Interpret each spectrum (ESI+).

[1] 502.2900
51.9497 ... 5
66.9432 ... 5
91.9111 ... 8
120.9660 ... 16
195.0028 ... 12 "C3H9NaO6P+"
339.2897 ... 26 "C21H39O3+ (C2H7NNaO4P lost)"
441.2355 ... 12
459.2482 ... 100 "C21H41NaO7P+ (C2H5N lost)"
502.2861 ... 9 "C23H46NNaO7P+ precursor"
Which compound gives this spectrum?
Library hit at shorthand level: LPE 18:1 | C23H46NO7P | [M+Na]+. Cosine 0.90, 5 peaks. tR 6.3 min.

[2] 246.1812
58.0656 ... 12 "C3H8N+ (C8H16N2O3 lost)"
60.0812 ... 10 "C3H10N+ (C8H14N2O3 lost)"
84.0809 ... 7 "C5H10N+ (C6H14N2O3 lost)"
100.0757 ... 71 "C5H10NO+ (C6H14N2O2 lost)"
117.1021 ... 18 "C5H13N2O+ (C6H11NO2 lost)"
118.0863 ... 8 "C5H12NO2+ (C6H12N2O lost)"
143.0274 ... 10
202.1010 ... 7
229.0319 ... 11
246.1808 ... 100 "C11H24N3O3+ precursor"
What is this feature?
The ion is C11H24N3O3+. Likely class: Carboxylic acids and derivatives. (p = 1.00). tR 0.3 min.
Chance of each structure for C11H24N3O3 [M]+: C[N+](C)(C)CC(=O)NCCCCC(N)C(=O)O (0.22) | C[N+](C)(C)CC(=O)NC(CCCCN)C(=O)O (in silico) (0.12) | not listed (0.66)

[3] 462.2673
91.9116 ... 14
126.0221 ... 100 "C2H8NO3S+"
159.1167 ... 16 "C12H15+"
199.1478 ... 26 "C15H19+"
208.0642 ... 29 "C7H14NO4S+"
209.1324 ... 52 "C16H17+"
227.1439 ... 29 "C16H19O+"
319.2422 ... 42 "C24H31+ (C2H9NO4S lost)"
337.2525 ... 90 "C24H33O+ (C2H7NO3S lost)"
462.2693 ... 75 "C26H40NO4S+ precursor"
What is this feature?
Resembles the [M+H-2H2O]+ spectrum of Taurodeoxycholic acid (CC(CCC(=O)NCCS(=O)(=O)O)C1CCC2C3CCC4CC(O)CCC4(C)C3CC(O)C12C, m/z 464.2829); the precursor differs by -H2. Ion formula C26H40NO4S+. The scaffold is a hypothesis. tR 4.3 min.

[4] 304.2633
57.0704 ... 23 "C4H9+"
71.0858 ... 15 "C5H11+"
85.1013 ... 8 "C6H13+"
91.9124 ... 4
94.0652 ... 3
136.0757 ... 100 "C8H10NO+ (C12H24 lost)"
258.8872 ... 4
304.2631 ... 18 "C20H34NO+ precursor"
What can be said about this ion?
The ion is C20H34NO+. (p = 0.99). tR 7.6 min.
Chance of each structure for C20H33NO [M+H]+: N-(4-dodecylphenyl)acetamide, CCCCCCCCCCCCc1ccc(NC(C)=O)cc1 (0.10) | not listed (0.90)

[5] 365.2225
57.0704 ... 5 "C4H9+"
238.0758 ... 5
251.0814 ... 89 "C15H11N2O2+ (C8H18 lost)"
252.0887 ... 55 "C15H12N2O2+•"
253.0968 ... 66 "C15H13N2O2+ (C8H16 lost)"
265.0970 ... 100 "C16H13N2O2+ (C7H16 lost)"
266.1004 ... 40
289.8289 ... 6
350.1988 ... 22 "C22H26N2O2+•"
365.2220 ... 93 "C23H29N2O2+ precursor"
Annotation?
Ion C23H29N2O2+, likely [M+H]+ of C23H28N2O2; structure open. (p = 0.99). tR 8.4 min.
Chance of each structure for C23H28N2O2 [M+H]+: 1-(methylamino)-4-(octylamino)anthracene-9,10-dione, CCCCCCCCNc1ccc(NC)c2c1C(=O)c1ccccc1C2=O (0.47) | 1-(2-ethylhexylamino)-4-(methylamino)anthracene-9,10-dione, CCCCC(CC)CNc1ccc(NC)c2c1C(=O)c1ccccc1C2=O (0.18) | not listed (0.35)

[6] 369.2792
117.0699 ... 24 "C9H9+"
131.0855 ... 25 "C10H11+"
133.1015 ... 28 "C10H13+"
145.1014 ... 37 "C11H13+"
159.1168 ... 39 "C12H15+"
171.1169 ... 28 "C13H15+ (C12H22O2 lost)"
199.1483 ... 30 "C15H19+ (C10H18O2 lost)"
309.2215 ... 29 "C22H29O+ (C3H8O lost)"
327.2325 ... 73 "C22H31O2+ (C3H6 lost)"
369.2780 ... 100 "C25H37O2+ precursor"
Identity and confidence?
The ion is C25H37O2+. (p = 0.92). tR 7.9 min.

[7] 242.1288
53.0392 ... 47 "C4H5+ (C10H11N3O lost)"
95.0493 ... 21 "C6H7O+ (C8H9N3 lost)"
104.0496 ... 8 "C7H6N+ (C7H10N2O lost)"
105.0449 ... 19 "C6H5N2+ (C8H11NO lost)"
107.0606 ... 7 "C6H7N2+ (C8H9NO lost)"
122.0602 ... 7 "C7H8NO+ (C7H8N2 lost)"
124.0631 ... 8 "C6H8N2O+•"
137.0836 ... 11 "C8H11NO+•"
139.0867 ... 44 "C7H11N2O+ (C7H5N lost)"
242.1290 ... 100 "C14H16N3O+ precursor"
What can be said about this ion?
Ion C14H16N3O+, likely [M+H]+ of C14H15N3O; structure open. (p = 0.97). tR 5.6 min.
Chance of each structure for C14H15N3O [M+H]+: 2-methoxy-5-methyl-4-phenyldiazenylaniline, COc1cc(N=Nc2ccccc2)c(C)cc1N (0.46) | 5-methoxy-2-methyl-4-phenyldiazenylaniline, COc1cc(N)c(C)cc1N=Nc1ccccc1 (0.09) | 5-methoxy-2-methyl-3-phenyldiazenylaniline, COc1cc(N)c(C)c(N=Nc2ccccc2)c1 (0.04) | not listed (0.41)

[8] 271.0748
134.0599 ... 8 "C8H8NO+ (C3H7NO3S lost)"
136.0618 ... 24
150.0550 ... 15 "C8H8NO2+ (C3H7NO2S lost)"
152.0706 ... 100 "C8H10NO2+ (C3H5NO2S lost)"
176.0947 ... 31 "C10H12N2O+•"
219.0767 ... 9 "C11H11N2O3+ (H4OS lost)"
227.0850 ... 22 "C10H15N2O2S+ (CO2 lost)"
237.0865 ... 20 "C11H13N2O4+ (H2S lost)"
252.9197 ... 7
271.0739 ... 42 "C11H15N2O4S+ precursor"
What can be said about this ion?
Ion formula probably C11H15N2O4S+. (p = 0.75). tR 0.4 min.
Chance of each structure for C11H14N2O4S [M+H]+: Cc1ncc(CO)c(C2NC(C(=O)O)CS2)c1O (0.38) | not listed (0.62)

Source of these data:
Sample origin: Mus musculus
Instrument: Q Exactive
Sex: female
Method: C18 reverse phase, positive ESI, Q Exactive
Material: uterus
Extract: methanol-water (1:1)
Study: ABX 3D Mouse Plates 17-21
